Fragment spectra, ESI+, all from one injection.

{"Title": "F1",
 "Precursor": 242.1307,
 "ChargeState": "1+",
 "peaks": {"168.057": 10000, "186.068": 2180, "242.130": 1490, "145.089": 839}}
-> threo-Dihydrobupropion, CC(NC(C)(C)C)C(O)c1cccc(Cl)c1; C13H20ClNO, [M+H]+. No standard was run. Likely class: Benzene and substituted derivatives. Confidence 0.91. Elutes at 5.6 min.
Peak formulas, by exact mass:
  m/z 168.057 C9H11ClN+ (C4H10O lost)
  m/z 186.068 C9H13ClNO+ from *NC(C)C(O)c1cccc(Cl)c1
  m/z 242.130 precursor
Structure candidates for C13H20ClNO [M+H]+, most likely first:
  threo-Dihydrobupropion, CC(NC(C)(C)C)C(O)c1cccc(Cl)c1: 0.91
  none of these: 0.09

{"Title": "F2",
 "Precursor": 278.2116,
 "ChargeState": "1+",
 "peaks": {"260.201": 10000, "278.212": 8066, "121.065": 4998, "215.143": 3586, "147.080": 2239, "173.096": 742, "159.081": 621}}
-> Level 2: Venlafaxine | C17H27NO2 | [M+H]+ | COc1ccc(C(CN(C)C)C2(O)CCCCC2)cc1. Compound class: Benzenoids / Phenol ethers. Elutes at 5.6 min.
Peak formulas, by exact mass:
  m/z 121.065 C8H9O+
  m/z 147.080 C10H11O+
  m/z 215.143 C15H19O+ (C2H9NO lost)
  m/z 260.201 C17H26NO+ (H2O lost)
  m/z 278.212 precursor

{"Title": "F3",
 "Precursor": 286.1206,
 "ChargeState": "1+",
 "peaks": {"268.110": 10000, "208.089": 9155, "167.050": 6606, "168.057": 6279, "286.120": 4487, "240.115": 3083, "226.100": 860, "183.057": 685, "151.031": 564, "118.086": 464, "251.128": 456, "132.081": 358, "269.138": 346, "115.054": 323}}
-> C14H21ClNO3+; most likely C14H20ClNO3 as [M+H]+. No structure assigned. Likely class: Carboxylic acids and derivatives. Confidence 1.00. Elutes at 5.6 min.
Peak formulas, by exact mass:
  m/z 118.086 C5H12NO2+
  m/z 151.031 C9H8Cl+
  m/z 167.050 C9H10ClN+•
  m/z 168.057 C9H11ClN+
  m/z 183.057 C10H12ClO+
  m/z 208.089 C12H15ClN+ (C2H6O3 lost)
  m/z 226.100 C12H17ClNO+ (C2H4O2 lost)
  m/z 240.115 C13H19ClNO+ (CH2O2 lost)
  m/z 268.110 C14H19ClNO2+ (H2O lost)
  m/z 286.120 precursor

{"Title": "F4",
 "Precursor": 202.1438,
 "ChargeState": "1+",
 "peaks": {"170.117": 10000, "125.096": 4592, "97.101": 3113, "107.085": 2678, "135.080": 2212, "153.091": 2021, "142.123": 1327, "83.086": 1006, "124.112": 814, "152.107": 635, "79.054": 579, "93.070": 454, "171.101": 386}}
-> Composition C10H20NO3+; not identified further. Likely class: Fatty Acyls. Confidence 1.00. Elutes at 5.6 min.
Peak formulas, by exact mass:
  m/z 79.054 C6H7+
  m/z 83.086 C6H11+
  m/z 93.070 C7H9+
  m/z 97.101 C7H13+
  m/z 107.085 C8H11+ (C2H9NO3 lost)
  m/z 124.112 C8H14N+ (C2H6O3 lost)
  m/z 125.096 C8H13O+ (C2H7NO2 lost)
  m/z 135.080 C9H11O+ (CH9NO2 lost)
  m/z 142.123 C8H16NO+ (C2H4O2 lost)
  m/z 152.107 C9H14NO+ (CH6O2 lost)
  m/z 153.091 C9H13O2+ (CH7NO lost)
  m/z 170.117 C9H16NO2+ (CH4O lost)

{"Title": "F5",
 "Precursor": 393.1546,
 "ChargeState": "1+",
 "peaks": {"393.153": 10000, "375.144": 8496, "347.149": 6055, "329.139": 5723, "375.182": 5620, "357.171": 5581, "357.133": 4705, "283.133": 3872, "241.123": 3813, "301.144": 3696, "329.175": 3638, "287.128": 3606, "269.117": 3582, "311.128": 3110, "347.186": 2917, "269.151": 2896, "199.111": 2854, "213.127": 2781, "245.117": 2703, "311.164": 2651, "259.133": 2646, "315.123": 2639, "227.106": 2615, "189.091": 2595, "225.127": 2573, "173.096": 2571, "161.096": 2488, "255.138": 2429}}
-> Composition C20H25O8+; not identified further. Confidence 1.00. Elutes at 5.6 min.
Peak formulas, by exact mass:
  m/z 161.096 C11H13O+
  m/z 173.096 C12H13O+
  m/z 189.091 C12H13O2+
  m/z 199.111 C14H15O+
  m/z 213.127 C15H17O+
  m/z 225.127 C16H17O+
  m/z 227.106 C15H15O2+
  m/z 241.123 C16H17O2+
  m/z 245.117 C15H17O3+
  m/z 255.138 C17H19O2+
  m/z 259.133 C16H19O3+
  m/z 269.117 C17H17O3+
  m/z 283.133 C18H19O3+
  m/z 287.128 C17H19O4+
  m/z 301.144 C18H21O4+ (C2H4O4 lost)
  m/z 311.128 C19H19O4+ (CH6O4 lost)
  m/z 315.123 C18H19O5+ (C2H6O3 lost)
  m/z 329.139 C19H21O5+ (CH2O2 + H2O lost)
  m/z 347.149 C19H23O6+ (CH2O2 lost)
  m/z 357.133 C20H21O6+ (2 H2O lost)
  m/z 375.144 C20H23O7+ (H2O lost)
  m/z 393.153 precursor

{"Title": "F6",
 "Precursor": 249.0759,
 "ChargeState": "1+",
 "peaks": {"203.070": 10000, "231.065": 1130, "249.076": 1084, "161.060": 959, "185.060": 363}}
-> C13H13O5+; most likely C13H12O5 as [M+H]+. No structure assigned. Confidence 0.88. Elutes at 5.6 min.
Peak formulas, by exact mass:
  m/z 161.060 C10H9O2+ (C3H4O3 lost)
  m/z 203.070 C12H11O3+ (CH2O2 lost)
  m/z 231.065 C13H11O4+ (H2O lost)
  m/z 249.076 precursor

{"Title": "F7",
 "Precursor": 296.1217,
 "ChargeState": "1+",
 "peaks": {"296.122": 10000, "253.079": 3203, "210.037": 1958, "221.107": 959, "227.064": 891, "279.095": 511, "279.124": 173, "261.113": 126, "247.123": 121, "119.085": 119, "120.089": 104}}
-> C17H17N3S, [M+H]+, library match (level 2). SMILES C1(N2CCNCC2)=Nc2ccccc2Sc2ccccc21. (Benzothiazepines). Elutes at 5.7 min.
Peak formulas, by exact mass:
  m/z 210.037 C13H8NS+ from *C1=Nc2ccccc2Sc2ccccc21
  m/z 221.107 C15H13N2+ (C2H5NS lost)
  m/z 227.064 C13H11N2S+ (C4H7N lost)
  m/z 247.123 C17H15N2+ (H3NS lost)
  m/z 253.079 C15H13N2S+ (C2H5N lost)
  m/z 279.095 C17H15N2S+ (NH3 lost)
  m/z 296.122 precursor

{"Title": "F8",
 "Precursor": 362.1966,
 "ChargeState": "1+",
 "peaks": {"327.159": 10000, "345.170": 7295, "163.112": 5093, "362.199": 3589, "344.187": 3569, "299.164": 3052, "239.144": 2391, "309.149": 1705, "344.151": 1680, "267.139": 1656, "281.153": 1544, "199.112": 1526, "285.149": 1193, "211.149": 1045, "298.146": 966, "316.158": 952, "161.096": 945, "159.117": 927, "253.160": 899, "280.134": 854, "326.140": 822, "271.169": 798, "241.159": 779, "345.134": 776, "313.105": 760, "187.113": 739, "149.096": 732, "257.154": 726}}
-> Composition C20H28NO5+; not identified further. Confidence 1.00. Elutes at 5.7 min.
Peak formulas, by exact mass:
  m/z 149.096 C10H13O+
  m/z 159.117 C12H15+
  m/z 161.096 C11H13O+
  m/z 163.112 C11H15O+
  m/z 187.113 C13H15O+
  m/z 199.112 C14H15O+
  m/z 211.149 C16H19+
  m/z 239.144 C17H19O+
  m/z 241.159 C17H21O+
  m/z 253.160 C18H21O+
  m/z 257.154 C17H21O2+
  m/z 267.139 C18H19O2+ (C2H9NO3 lost)
  m/z 271.169 C18H23O2+ (C2H5NO3 lost)
  m/z 281.153 C19H21O2+ (CH7NO3 lost)
  m/z 285.149 C18H21O3+ (C2H7NO2 lost)
  m/z 299.164 C19H23O3+ (CH5NO2 lost)
  m/z 309.149 C20H21O3+ (2 H2O + NH3 lost)
  m/z 327.159 C20H23O4+ (H2O + NH3 lost)
  m/z 345.170 C20H25O5+ (NH3 lost)
  m/z 362.199 precursor

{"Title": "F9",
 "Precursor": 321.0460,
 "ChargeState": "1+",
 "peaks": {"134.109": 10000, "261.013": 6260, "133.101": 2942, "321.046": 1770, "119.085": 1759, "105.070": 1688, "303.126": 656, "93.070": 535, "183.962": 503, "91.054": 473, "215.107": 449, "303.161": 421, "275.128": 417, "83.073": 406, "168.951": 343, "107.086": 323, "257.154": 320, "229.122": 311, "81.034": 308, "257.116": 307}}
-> Ion C15H14ClN2O2S+; neutral C15H13ClN2O2S, RDBE 10; structure open. Elutes at 5.7 min.
Peak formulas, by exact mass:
  m/z 91.054 C7H7+
  m/z 93.070 C7H9+
  m/z 105.070 C8H9+
  m/z 119.085 C9H11+
  m/z 183.962 C7H3ClNOS+
  m/z 261.013 C14H10ClOS+ (CH4N2O lost)
  m/z 321.046 precursor

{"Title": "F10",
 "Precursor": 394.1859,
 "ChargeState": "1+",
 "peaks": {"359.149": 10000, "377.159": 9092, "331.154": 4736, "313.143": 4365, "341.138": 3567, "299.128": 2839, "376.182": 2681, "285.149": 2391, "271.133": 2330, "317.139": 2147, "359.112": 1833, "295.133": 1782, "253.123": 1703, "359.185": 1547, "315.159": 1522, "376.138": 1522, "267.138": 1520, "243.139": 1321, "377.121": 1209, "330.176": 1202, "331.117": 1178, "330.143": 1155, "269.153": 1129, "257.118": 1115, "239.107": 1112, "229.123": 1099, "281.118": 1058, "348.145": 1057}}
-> C20H28NO7+; most likely C20H24O7 as [M+NH4]+. No structure assigned. Confidence 0.97. Elutes at 5.7 min.
Peak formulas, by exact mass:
  m/z 229.123 C15H17O2+
  m/z 253.123 C17H17O2+
  m/z 257.118 C16H17O3+
  m/z 267.138 C18H19O2+
  m/z 269.153 C18H21O2+
  m/z 271.133 C17H19O3+
  m/z 281.118 C18H17O3+
  m/z 285.149 C18H21O3+
  m/z 295.133 C19H19O3+ (CH9NO4 lost)
  m/z 299.128 C18H19O4+ (C2H9NO3 lost)
  m/z 313.143 C19H21O4+ (CH7NO3 lost)
  m/z 315.159 C19H23O4+ (CH5NO3 lost)
  m/z 317.139 C18H21O5+ (C2H7NO2 lost)
  m/z 331.117 C18H19O6+ (C2H9NO lost)
  m/z 331.154 C19H23O5+ (CH5NO2 lost)
  m/z 341.138 C20H21O5+ (2 H2O + NH3 lost)
  m/z 348.145 C18H22NO6+ (C2H6O lost)
  m/z 359.149 C20H23O6+ (H2O + NH3 lost)
  m/z 377.159 C20H25O7+ (NH3 lost)

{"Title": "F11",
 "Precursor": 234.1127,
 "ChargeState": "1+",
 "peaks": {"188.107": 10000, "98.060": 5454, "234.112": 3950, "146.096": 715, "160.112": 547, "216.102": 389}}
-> C13H16NO3+; most likely C13H15NO3 as [M+H]+. No structure assigned. Confidence 0.87. Elutes at 5.7 min.
Peak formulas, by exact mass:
  m/z 98.060 C5H8NO+
  m/z 146.096 C10H12N+ (C3H4O3 lost)
  m/z 160.112 C11H14N+ (C2H2O3 lost)
  m/z 188.107 C12H14NO+ (CH2O2 lost)
  m/z 234.112 precursor
Structure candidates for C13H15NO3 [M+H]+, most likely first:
  2-(6-oxopiperidin-2-yl)-2-phenylacetic acid, O=C1CCCC(C(C(=O)O)c2ccccc2)N1: 0.23
  none of these: 0.77

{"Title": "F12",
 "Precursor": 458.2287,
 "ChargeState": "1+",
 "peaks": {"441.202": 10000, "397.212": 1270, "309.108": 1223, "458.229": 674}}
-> Ion formula probably C24H32N3O6+. Confidence 0.69. Elutes at 5.8 min.
Peak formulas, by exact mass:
  m/z 309.108 C14H17N2O6+
  m/z 397.212 C23H29N2O4+ (CH3NO2 lost)
  m/z 441.202 C24H29N2O6+ (NH3 lost)
  m/z 458.229 precursor

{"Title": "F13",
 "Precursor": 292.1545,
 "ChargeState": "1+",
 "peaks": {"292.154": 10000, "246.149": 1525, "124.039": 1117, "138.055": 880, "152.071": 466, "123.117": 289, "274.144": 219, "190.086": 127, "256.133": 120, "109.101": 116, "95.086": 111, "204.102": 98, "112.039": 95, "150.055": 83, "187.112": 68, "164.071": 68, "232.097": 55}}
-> C16H22NO4+; most likely C16H21NO4 as [M+H]+. No structure assigned. Confidence 0.98. Elutes at 5.8 min.
Peak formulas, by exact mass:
  m/z 95.086 C7H11+
  m/z 109.101 C8H13+
  m/z 112.039 C5H6NO2+
  m/z 123.117 C9H15+
  m/z 124.039 C6H6NO2+
  m/z 138.055 C7H8NO2+
  m/z 150.055 C8H8NO2+
  m/z 152.071 C8H10NO2+
  m/z 164.071 C9H10NO2+
  m/z 187.112 C13H15O+
  m/z 190.086 C11H12NO2+
  m/z 204.102 C12H14NO2+ (C4H8O2 lost)
  m/z 246.149 C15H20NO2+ (CH2O2 lost)
  m/z 256.133 C16H18NO2+ (2 H2O lost)
  m/z 274.144 C16H20NO3+ (H2O lost)
  m/z 292.154 precursor

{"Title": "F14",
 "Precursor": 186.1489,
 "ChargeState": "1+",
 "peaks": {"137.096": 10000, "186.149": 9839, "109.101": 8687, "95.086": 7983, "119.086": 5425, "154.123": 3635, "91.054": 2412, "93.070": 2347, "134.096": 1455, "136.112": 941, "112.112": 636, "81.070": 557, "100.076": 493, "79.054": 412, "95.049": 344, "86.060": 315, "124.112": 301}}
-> Composition C10H20NO2+; not identified further. Confidence 1.00. Elutes at 5.8 min.
Peak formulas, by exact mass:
  m/z 79.054 C6H7+
  m/z 81.070 C6H9+
  m/z 91.054 C7H7+ (C3H13NO2 lost)
  m/z 93.070 C7H9+ (C3H11NO2 lost)
  m/z 95.086 C7H11+ (C3H9NO2 lost)
  m/z 100.076 C5H10NO+ (C5H10O lost)
  m/z 109.101 C8H13+ (C2H7NO2 lost)
  m/z 112.112 C7H14N+ (C3H6O2 lost)
  m/z 119.086 C9H11+ (CH9NO2 lost)
  m/z 134.096 C9H12N+ (CH8O2 lost)
  m/z 136.112 C9H14N+ (CH6O2 lost)
  m/z 137.096 C9H13O+ (CH7NO lost)
  m/z 154.123 C9H16NO+ (CH4O lost)
  m/z 186.149 precursor

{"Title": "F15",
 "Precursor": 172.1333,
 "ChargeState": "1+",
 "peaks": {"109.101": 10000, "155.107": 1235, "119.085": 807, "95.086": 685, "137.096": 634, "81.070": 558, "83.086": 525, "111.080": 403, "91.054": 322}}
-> C9H18NO2+; most likely C9H14O2 as [M+NH4]+. No structure assigned. Confidence 0.83. Elutes at 5.8 min.
Peak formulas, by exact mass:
  m/z 81.070 C6H9+ (C3H9NO2 lost)
  m/z 83.086 C6H11+ (C3H7NO2 lost)
  m/z 95.086 C7H11+ (C2H7NO2 lost)
  m/z 109.101 C8H13+ (CH5NO2 lost)
  m/z 111.080 C7H11O+ (C2H7NO lost)
  m/z 119.085 C9H11+ (2 H2O + NH3 lost)
  m/z 137.096 C9H13O+ (H2O + NH3 lost)
  m/z 155.107 C9H15O2+ (NH3 lost)

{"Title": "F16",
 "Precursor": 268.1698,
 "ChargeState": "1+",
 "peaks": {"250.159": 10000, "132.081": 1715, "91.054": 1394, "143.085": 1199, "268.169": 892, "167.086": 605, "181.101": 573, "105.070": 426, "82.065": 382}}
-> Azacyclonol, OC(c1ccccc1)(c1ccccc1)C1CCNCC1; C18H21NO, [M+H]+. No standard was run. Likely class: Benzene and substituted derivatives. Confidence 1.00. Elutes at 5.9 min.
Peak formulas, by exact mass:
  m/z 91.054 C7H7+
  m/z 105.070 C8H9+
  m/z 132.081 C9H10N+
  m/z 143.085 C11H11+
  m/z 167.086 C13H11+
  m/z 181.101 C14H13+ (C4H9NO lost)
  m/z 250.159 C18H20N+ (H2O lost)
  m/z 268.169 precursor
Structure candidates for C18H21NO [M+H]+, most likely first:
  Azacyclonol, OC(c1ccccc1)(c1ccccc1)C1CCNCC1: 1.00
  none of these: 0.00

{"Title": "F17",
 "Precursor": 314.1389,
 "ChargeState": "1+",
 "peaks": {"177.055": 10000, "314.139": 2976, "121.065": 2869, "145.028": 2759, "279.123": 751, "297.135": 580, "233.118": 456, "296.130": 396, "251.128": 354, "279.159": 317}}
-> C18H19NO4, [M+H]+: feruloyltyramine or an isomer (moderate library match). COc1cc(C=CC(=O)NCCc2ccc(O)cc2)ccc1O. Belongs to Benzenoids > Phenols. Elutes at 5.9 min.
Peak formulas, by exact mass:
  m/z 121.065 C8H9O+
  m/z 145.028 C9H5O2+
  m/z 177.055 C10H9O3+
  m/z 314.139 precursor

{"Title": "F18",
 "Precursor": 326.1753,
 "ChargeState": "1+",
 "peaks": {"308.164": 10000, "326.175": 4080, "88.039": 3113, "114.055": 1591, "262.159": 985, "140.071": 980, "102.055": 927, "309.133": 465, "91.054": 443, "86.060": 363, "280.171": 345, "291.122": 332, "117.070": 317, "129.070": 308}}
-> C20H24NO3+; most likely C20H23NO3 as [M+H]+. No structure assigned. Confidence 0.98. Elutes at 5.9 min.
Peak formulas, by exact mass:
  m/z 88.039 C3H6NO2+
  m/z 91.054 C7H7+
  m/z 102.055 C4H8NO2+
  m/z 114.055 C5H8NO2+
  m/z 140.071 C7H10NO2+
  m/z 262.159 C19H20N+ (CH2O2 + H2O lost)
  m/z 308.164 C20H22NO2+ (H2O lost)
  m/z 326.175 precursor
Structure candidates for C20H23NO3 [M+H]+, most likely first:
  O=C(O)CN1CCC(C(O)(c2ccccc2)c2ccccc2)CC1 (in silico): 0.17
  none of these: 0.83

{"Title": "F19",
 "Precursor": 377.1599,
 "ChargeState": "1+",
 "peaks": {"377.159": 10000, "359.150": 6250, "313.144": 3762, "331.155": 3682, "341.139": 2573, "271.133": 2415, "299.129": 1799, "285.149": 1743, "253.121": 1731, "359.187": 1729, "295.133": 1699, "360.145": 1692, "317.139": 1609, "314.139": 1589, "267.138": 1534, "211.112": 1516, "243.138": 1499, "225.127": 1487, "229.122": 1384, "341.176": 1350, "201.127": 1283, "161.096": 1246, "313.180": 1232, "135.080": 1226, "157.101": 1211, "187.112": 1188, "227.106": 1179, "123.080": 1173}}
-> Composition C20H25O7+; not identified further. Confidence 1.00. Elutes at 5.9 min.
Peak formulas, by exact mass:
  m/z 123.080 C8H11O+
  m/z 135.080 C9H11O+
  m/z 157.101 C12H13+
  m/z 161.096 C11H13O+
  m/z 187.112 C13H15O+
  m/z 201.127 C14H17O+
  m/z 211.112 C15H15O+
  m/z 225.127 C16H17O+
  m/z 227.106 C15H15O2+
  m/z 229.122 C15H17O2+
  m/z 243.138 C16H19O2+
  m/z 267.138 C18H19O2+
  m/z 271.133 C17H19O3+
  m/z 285.149 C18H21O3+ (C2H4O4 lost)
  m/z 295.133 C19H19O3+ (CH6O4 lost)
  m/z 299.129 C18H19O4+ (C2H6O3 lost)
  m/z 313.144 C19H21O4+ (CH2O2 + H2O lost)
  m/z 317.139 C18H21O5+ (C2H4O2 lost)
  m/z 331.155 C19H23O5+ (CH2O2 lost)
  m/z 341.139 C20H21O5+ (2 H2O lost)
  m/z 359.150 C20H23O6+ (H2O lost)
  m/z 377.159 precursor

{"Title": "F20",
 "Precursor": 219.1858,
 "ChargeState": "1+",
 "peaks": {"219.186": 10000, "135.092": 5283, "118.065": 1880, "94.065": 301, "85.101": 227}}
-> C14H23N2+; most likely C14H22N2 as [M+H]+. No structure assigned. Confidence 0.98. Elutes at 5.9 min.
Peak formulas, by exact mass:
  m/z 85.101 C6H13+
  m/z 94.065 C6H8N+
  m/z 118.065 C8H8N+
  m/z 135.092 C8H11N2+ (C6H12 lost)
  m/z 219.186 precursor

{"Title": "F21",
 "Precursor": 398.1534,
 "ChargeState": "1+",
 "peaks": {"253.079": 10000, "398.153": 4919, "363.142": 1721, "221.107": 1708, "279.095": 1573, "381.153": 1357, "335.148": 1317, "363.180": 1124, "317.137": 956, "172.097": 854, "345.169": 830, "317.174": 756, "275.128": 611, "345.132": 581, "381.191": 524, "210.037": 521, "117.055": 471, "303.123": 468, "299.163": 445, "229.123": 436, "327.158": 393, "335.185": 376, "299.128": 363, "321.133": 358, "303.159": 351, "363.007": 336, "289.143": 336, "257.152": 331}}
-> C21H24N3O3S+; most likely C21H23N3O3S as [M+H]+. No structure assigned. Likely class: Benzothiazepines. Confidence 0.97. Elutes at 5.9 min.
Peak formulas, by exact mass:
  m/z 117.055 C5H9O3+
  m/z 172.097 C8H14NO3+
  m/z 210.037 C13H8NS+
  m/z 221.107 C15H13N2+
  m/z 229.123 C15H17O2+
  m/z 253.079 C15H13N2S+
  m/z 279.095 C17H15N2S+
  m/z 299.163 C19H23O3+ (C2HN3S lost)
  m/z 398.153 precursor
Structure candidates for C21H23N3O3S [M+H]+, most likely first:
  O=C(O)COCCN1CCN(C2=Nc3ccccc3Sc3ccccc32)CC1: 0.47
  none of these: 0.53

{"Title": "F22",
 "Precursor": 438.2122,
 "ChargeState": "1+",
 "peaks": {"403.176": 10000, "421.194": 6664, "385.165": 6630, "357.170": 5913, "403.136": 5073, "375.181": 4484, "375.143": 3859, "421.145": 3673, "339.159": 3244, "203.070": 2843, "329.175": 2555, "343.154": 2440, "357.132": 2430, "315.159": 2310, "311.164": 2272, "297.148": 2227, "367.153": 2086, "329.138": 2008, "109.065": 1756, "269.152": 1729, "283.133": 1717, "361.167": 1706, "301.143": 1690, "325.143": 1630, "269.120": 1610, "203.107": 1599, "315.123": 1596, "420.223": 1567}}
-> C22H32NO8+; most likely C22H28O8 as [M+NH4]+. No structure assigned. Confidence 0.94. Elutes at 6.0 min.
Peak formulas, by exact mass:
  m/z 109.065 C7H9O+
  m/z 203.070 C12H11O3+
  m/z 203.107 C13H15O2+
  m/z 297.148 C19H21O3+
  m/z 301.143 C18H21O4+
  m/z 311.164 C20H23O3+
  m/z 315.159 C19H23O4+
  m/z 325.143 C20H21O4+
  m/z 329.138 C19H21O5+
  m/z 329.175 C20H25O4+
  m/z 339.159 C21H23O4+ (CH9NO4 lost)
  m/z 343.154 C20H23O5+ (C2H9NO3 lost)
  m/z 357.132 C20H21O6+ (C2H11NO2 lost)
  m/z 357.170 C21H25O5+ (CH7NO3 lost)
  m/z 367.153 C22H23O5+ (H9NO3 lost)
  m/z 375.143 C20H23O7+ (C2H9NO lost)
  m/z 375.181 C21H27O6+ (CH5NO2 lost)
  m/z 385.165 C22H25O6+ (2 H2O + NH3 lost)
  m/z 403.176 C22H27O7+ (H2O + NH3 lost)

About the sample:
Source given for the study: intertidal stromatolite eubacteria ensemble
Instrument: Q Exactive
Material: pool water (dissolved organic matter)
Site: S1
Setting: stromatolite barrage pool
Extract: methanol (100%)
Method: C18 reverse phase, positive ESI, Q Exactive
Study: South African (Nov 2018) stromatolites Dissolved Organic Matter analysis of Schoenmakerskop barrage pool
